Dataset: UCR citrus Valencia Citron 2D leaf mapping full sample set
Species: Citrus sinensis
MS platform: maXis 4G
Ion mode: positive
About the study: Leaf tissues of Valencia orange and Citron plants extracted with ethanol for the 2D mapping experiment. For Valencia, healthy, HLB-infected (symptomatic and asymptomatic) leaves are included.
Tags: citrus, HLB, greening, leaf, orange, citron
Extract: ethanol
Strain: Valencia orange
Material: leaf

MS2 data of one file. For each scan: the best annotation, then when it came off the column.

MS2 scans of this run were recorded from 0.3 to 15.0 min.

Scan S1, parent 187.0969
{81.0672, 6}; {85.0648, 18} <C5H9O+>; {99.0437, 23} <C5H7O2+ (loss of C4H8O2)>; {99.0795, 32} <C6H11O+ (loss of C3H4O3)>; {109.0626, 34}; {127.0763, 100} <C7H11O2+ (loss of C2H4O2)>; {128.9362, 10}; {138.0670, 13}; {140.1188, 11}; {141.0902, 88} <C8H13O2+ (loss of CH2O2)>; {141.1719, 8}; {143.0943, 13}; {155.0704, 35} <C8H11O3+ (loss of CH4O)>; {163.1134, 5}; {169.0850, 23} <C9H13O3+ (loss of H2O)>; {181.9524, 11}; {187.0965, 35} <C9H15O4+ precursor>.
Assignment: Ion C9H15O4+, likely [M+H]+ of C9H14O4; structure open. tR 152 s.
Possible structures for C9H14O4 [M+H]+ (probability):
2-methoxycarbonyl-1,2-dimethylcyclobutane-1-carboxylic acid, COC(=O)C1(C)CCC1(C)C(=O)O (0.05)
pentanedioic acid 2-(1-methylethylidene)-1-methyl ester, COC(=O)C(CCC(=O)O)=C(C)C (0.04)
methyl 2,5-dimethyl-6-oxooxane-2-carboxylate, COC(=O)C1(C)CCC(C)C(=O)O1 (0.04)
not listed (0.87)

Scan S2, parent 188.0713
{107.9402, 7}; {117.9305, 8}; {118.0637, 10} <C8H8N+ (loss of C3H2O2)>; {121.9691, 10}; {131.0863, 9}; {141.9561, 16}; {142.0584, 9}; {142.0847, 8}; {143.0756, 8}; {144.0468, 7}; {145.0883, 7}; {146.0598, 100} <C9H8NO+ (loss of C2H2O)>; {147.0618, 9}; {150.9857, 11}; {163.9401, 14}; {169.0868, 5}; {170.0621, 20}; {188.0708, 12} <C11H10NO2+ precursor>.
Assignment: Ion formula C11H10NO2+; adduct and structure open. tR 75 s.

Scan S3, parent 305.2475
{93.0707, 8} <C7H9+>; {94.0711, 3}; {95.0845, 7} <C7H11+>; {107.0855, 4} <C8H11+>; {109.1009, 2} <C8H13+>; {121.1008, 8} <C9H13+>; {123.0806, 3} <C8H11O+>; {125.1001, 3}; {133.0999, 3} <C10H13+>; {135.1170, 14} <C10H15+>; {147.1167, 3} <C11H15+>; {149.0957, 3} <C10H13O+>; {149.1324, 12} <C11H17+>; {163.1494, 3}; {171.1183, 3}; {175.1418, 3}; {199.1423, 3}; {217.1971, 3}; {241.1912, 3}; {259.2077, 11}; {260.2091, 4}; {305.2479, 100} <C20H33O2+ precursor>.
Assignment: Ion formula C20H33O2+; adduct and structure open. tR 526 s.

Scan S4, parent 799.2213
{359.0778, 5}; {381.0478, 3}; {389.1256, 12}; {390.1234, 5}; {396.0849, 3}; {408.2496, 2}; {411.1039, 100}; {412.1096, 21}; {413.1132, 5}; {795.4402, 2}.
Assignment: Ion formula C40H40NaO16+; adduct and structure open. Likely class: Flavonoids. tR 361 s.

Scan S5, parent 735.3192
{130.0698, 2}; {284.1467, 2}; {362.1467, 3}; {375.1845, 3}; {376.1469, 20}; {376.6533, 6}; {377.1546, 3}; {384.6717, 2}; {429.1168, 2}; {579.2643, 2}; {593.2835, 2}; {600.2822, 2}; {636.2913, 3}; {637.2919, 3}; {707.3265, 10} <C36H44N8NaO6+ (loss of CO)>; {708.3324, 2}; {731.3910, 5}; {731.8585, 3}; {732.3142, 6}; {732.4297, 3}; {733.3190, 3}; {735.3218, 100}.
Assignment: Ion C37H44N8NaO7+, likely [M+Na]+ of C37H44N8O7; structure open. Likely class: Carboxylic acids and derivatives. This ion alone may not settle the call. tR 233 s.

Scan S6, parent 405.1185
{273.0812, 1}; {291.0829, 1}; {304.0532, 1}; {315.0551, 2}; {318.0709, 1}; {332.0429, 2}; {333.0650, 1}; {347.0767, 9} <C17H15O8+ (loss of C3H6O)>; {348.0899, 2}; {357.0614, 10} <C18H13O8+ (loss of C2H8O)>; {358.0666, 2}; {367.1745, 1}; {371.0726, 2} <C19H15O8+ (loss of CH6O)>; {372.0855, 2}; {375.0705, 22} <C18H15O9+ (loss of C2H6)>; {376.0756, 3}; {377.0845, 1} <C18H17O9+ (loss of C2H4)>; {389.0877, 2} <C19H17O9+ (loss of CH4)>; {390.0970, 7}; {403.1416, 1}; {403.1673, 1}; {405.1181, 100} <C20H21O9+ precursor>.
Assignment: Ion C20H21O9+, likely [M+H]+ of C20H20O9; structure open. tR 359 s.

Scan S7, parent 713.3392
{120.0777, 4}; {126.0533, 7}; {159.0919, 19} <C10H11N2+>; {212.1436, 7} <C15H18N+>; {213.1447, 4} <C8H17N6O+>; {234.1312, 5}; {256.1435, 20} <C15H18N3O+>; {284.1403, 20}; {306.1581, 6} <C19H20N3O+>; {353.1913, 4}; {381.1955, 9}; {398.2184, 4}; {500.2691, 7} <C34H34N3O+>; {528.2605, 7}; {545.2576, 4}; {588.2946, 9}; {616.2848, 4} <C32H38N7O6+ (loss of C5H7NO)>; {642.3131, 7}; {685.3430, 27} <C36H45N8O6+ (loss of CO)>; {686.3420, 11}; {687.3528, 3}; {713.3375, 100} <C37H45N8O7+ precursor>.
Assignment: Ion C37H45N8O7+, likely [M+H]+ of C37H44N8O7; structure open. Likely class: Carboxylic acids and derivatives. tR 233 s.
Possible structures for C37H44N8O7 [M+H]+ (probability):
CC1NC(=O)CNC(=O)CNC(=O)C(Cc2ccccc2)NC(=O)C(Cc2c[nH]c3ccccc23)NC(=O)C2CCCN2C(=O)C2CCCN2C1=O (in silico) (0.21)
not listed (0.79)

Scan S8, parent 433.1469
{284.0811, 2}; {289.0812, 2}; {311.2006, 2}; {317.0686, 2}; {327.0476, 2}; {328.0786, 2}; {339.0526, 2}; {342.0835, 2}; {342.1109, 3}; {345.0569, 6} <C17H13O8+ (loss of C5H12O)>; {355.0475, 3}; {369.0905, 2}; {373.0613, 3}; {375.1129, 2}; {388.0787, 3}; {403.1035, 48} <C20H19O9+ (loss of C2H6)>; {403.1488, 3}; {404.1102, 7}; {417.1192, 4} <C21H21O9+ (loss of CH4)>; {418.1252, 10}; {431.2491, 3}; {433.1504, 100} <C22H25O9+ precursor>.
Assignment: Ion C22H25O9+, likely [M+H]+ of C22H24O9; structure open. Likely class: Flavonoids. tR 330 s.

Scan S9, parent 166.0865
{84.9586, 4}; {101.9969, 5}; {103.0527, 4}; {105.9616, 3}; {120.0813, 100} <C8H10N+ (loss of CH2O2)>; {121.0877, 9}; {130.0529, 4}; {131.0477, 12} <C9H7O+ (loss of H2O + NH3)>; {134.0095, 8}; {143.0118, 17}; {149.9724, 4}; {152.0096, 6}; {156.9533, 4}; {166.0891, 22}.
Assignment: Ion formula C9H12NO2+; adduct and structure open. tR 49 s.
Possible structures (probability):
Cinnamic acid, O=C(O)C=Cc1ccccc1 as [M+NH4]+ (0.29)
Phenylalanine, NC(Cc1ccccc1)C(=O)O as [M+H]+ (0.09)
not listed (0.62)

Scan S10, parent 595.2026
{85.0240, 11}; {129.0587, 13}; {140.0351, 14}; {149.0951, 11} <C10H13O+>; {152.9959, 10}; {155.1422, 10} <C10H19O+>; {176.1057, 12}; {177.0508, 17}; {207.0580, 11}; {272.0728, 14}; {287.0909, 100} <C16H15O5+>; {288.0929, 11}; {299.1404, 10} <C22H19O+>; {320.0856, 11}; {353.1112, 10}; {367.2173, 11}; {416.1363, 13}; {433.1528, 10}; {445.1394, 11}; {449.1468, 23} <C22H25O10+>; {479.7117, 11}; {593.2831, 13}.
Assignment: Ion formula C28H35O14+; adduct and structure open. tR 208 s.

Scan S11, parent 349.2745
{99.0434, 1} <C5H7O2+>; {102.0668, 1}; {107.0837, 1}; {123.0798, 2} <C8H11O+>; {124.0879, 1}; {141.1187, 1}; {161.1069, 1}; {171.0816, 1}; {175.1161, 1}; {179.1431, 20} <C12H19O+>; {180.1492, 2}; {193.1386, 1}; {199.1491, 1}; {261.8182, 1}; {279.1974, 1}; {280.9538, 1}; {294.2228, 1}; {303.2687, 1} <C21H35O+ (loss of CH2O2)>; {310.0713, 1}; {313.0701, 1}; {336.9069, 1}; {349.2746, 100} <C22H37O3+ precursor>.
Assignment: Ion formula C22H37O3+; adduct and structure open. tR 500 s.
Possible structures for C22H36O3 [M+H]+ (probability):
CCCC=Cc1oc(CCCCCCCCCCC(=O)O)c(C)c1C (0.14)
C=CC(=O)CCC1(C)C(C)CCC(C)(C)C1(C)CCOC(=O)C(=C)C (0.12)
12,15-Epoxy-13,14-dimethyleicosa-10,12,14-trienoic acid, CCCCCc1oc(C=CCCCCCCCCC(=O)O)c(C)c1C (0.10)
not listed (0.64)

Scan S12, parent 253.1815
{79.0533, 20} <C6H7+>; {80.0563, 7}; {81.0690, 15} <C6H9+>; {82.8869, 7}; {83.0480, 6} <C5H7O+>; {83.0885, 6}; {91.0561, 6}; {93.0698, 19} <C7H9+>; {97.0993, 14}; {105.0651, 5}; {123.0800, 11} <C8H11O+>; {132.0903, 5}; {133.1054, 6}; {147.1169, 30} <C11H15+>; {159.1022, 7} <C8H15O3+ (loss of C7H10)>; {161.1349, 13}; {171.1190, 32}; {189.1254, 24} <C13H17O+ (loss of C2H8O2)>; {207.0854, 5}; {207.1375, 100} <C13H19O2+ (loss of C2H6O)>; {208.1363, 6}; {235.1715, 7}.
Assignment: Ion formula C15H25O3+; adduct and structure open. tR 427 s.

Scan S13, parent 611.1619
{87.0318, 4}; {98.0318, 4}; {101.0575, 4}; {147.0690, 6}; {149.0665, 4}; {175.1466, 4} <C13H19+>; {178.0294, 4}; {185.0649, 4}; {193.1205, 5} <C12H17O2+>; {202.0383, 4}; {287.0555, 5} <C15H11O6+>; {301.0709, 14} <C16H13O6+>; {302.9647, 4}; {303.0507, 100} <C15H11O7+>; {303.0852, 14} <C16H15O6+>; {304.0539, 14}; {343.1461, 4}; {346.0636, 4}; {448.3254, 4}; {465.1103, 14}; {510.2340, 4}; {609.1756, 6}.
Assignment: Ion formula C27H31O16+; adduct and structure open. Likely class: Flavonoids. tR 139 s.

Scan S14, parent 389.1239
{227.0694, 2} <C14H11O3+>; {285.0786, 2}; {288.0631, 4}; {299.0927, 2} <C17H15O5+ (loss of C3H6O3)>; {301.0370, 3}; {313.0719, 11} <C17H13O6+ (loss of C3H8O2)>; {314.0718, 2}; {316.0551, 3}; {328.0988, 5}; {331.0816, 35} <C17H15O7+ (loss of C3H6O)>; {332.0861, 4}; {333.0919, 2}; {341.0696, 4}; {342.0781, 3}; {355.0758, 2}; {356.0923, 20}; {357.0951, 5}; {359.0775, 7} <C18H15O8+ (loss of C2H6)>; {373.0900, 7} <C19H17O8+ (loss of CH4)>; {374.1005, 14}; {375.1004, 3}; {389.1244, 100} <C20H21O8+ precursor>.
Assignment: [M+H]+ of C20H20O8: Artemetin, COc1ccc(-c2oc3cc(OC)c(OC)c(O)c3c(=O)c2OC)cc1OC, or an isomer much like it. tR 319 s.
Possible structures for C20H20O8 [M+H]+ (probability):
Artemetin, COc1ccc(-c2oc3cc(OC)c(OC)c(O)c3c(=O)c2OC)cc1OC (0.21)
not listed (0.79)

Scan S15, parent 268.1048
{85.0285, 2}; {87.0432, 3}; {105.0319, 3}; {136.0324, 3}; {136.0621, 100} <C5H6N5+>; {137.0590, 7}; {152.0033, 2}; {163.0751, 3}; {177.0582, 3}; {200.0408, 3}; {201.0798, 2}; {204.9410, 3}; {218.9722, 3}; {224.9528, 2}; {234.0822, 2}; {236.9410, 2}; {240.1529, 2}; {247.0932, 2}; {249.2186, 2}; {264.9644, 3}; {268.1047, 70} <C10H14N5O4+ precursor>.
Assignment: Ion C10H14N5O4+, likely [M+H]+ of C10H13N5O4; structure open. Likely class: Purine nucleosides. tR 33 s.
Possible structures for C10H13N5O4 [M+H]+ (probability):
Adenosine, Nc1ncnc2c1ncn2C1OC(CO)C(O)C1O (0.11)
not listed (0.89)

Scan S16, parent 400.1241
{107.0846, 6} <C8H11+>; {116.0527, 5}; {121.0993, 5}; {127.0382, 15} <C6H7O3+>; {128.9988, 5}; {134.0601, 44} <C8H8NO+>; {135.0628, 6}; {148.0741, 3}; {152.0686, 100}; {153.0768, 12}; {164.0838, 4}; {174.0777, 5}; {199.0773, 5}; {236.0911, 4}; {239.0229, 4}; {265.0844, 4}; {267.1285, 4}; {315.0786, 5}; {329.0778, 4}; {340.1909, 5}; {380.1918, 5}; {382.1114, 5} <C17H20NO9+ (loss of H2O)>.
Assignment: Ion C17H22NO10+, likely [M+H]+ of C17H21NO10; structure open. tR 174 s.
Possible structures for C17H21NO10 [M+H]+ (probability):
CNc1ccccc1C(=O)OC1OC(COC(=O)CC(=O)O)C(O)C(O)C1O (in silico) (0.14)
not listed (0.86)
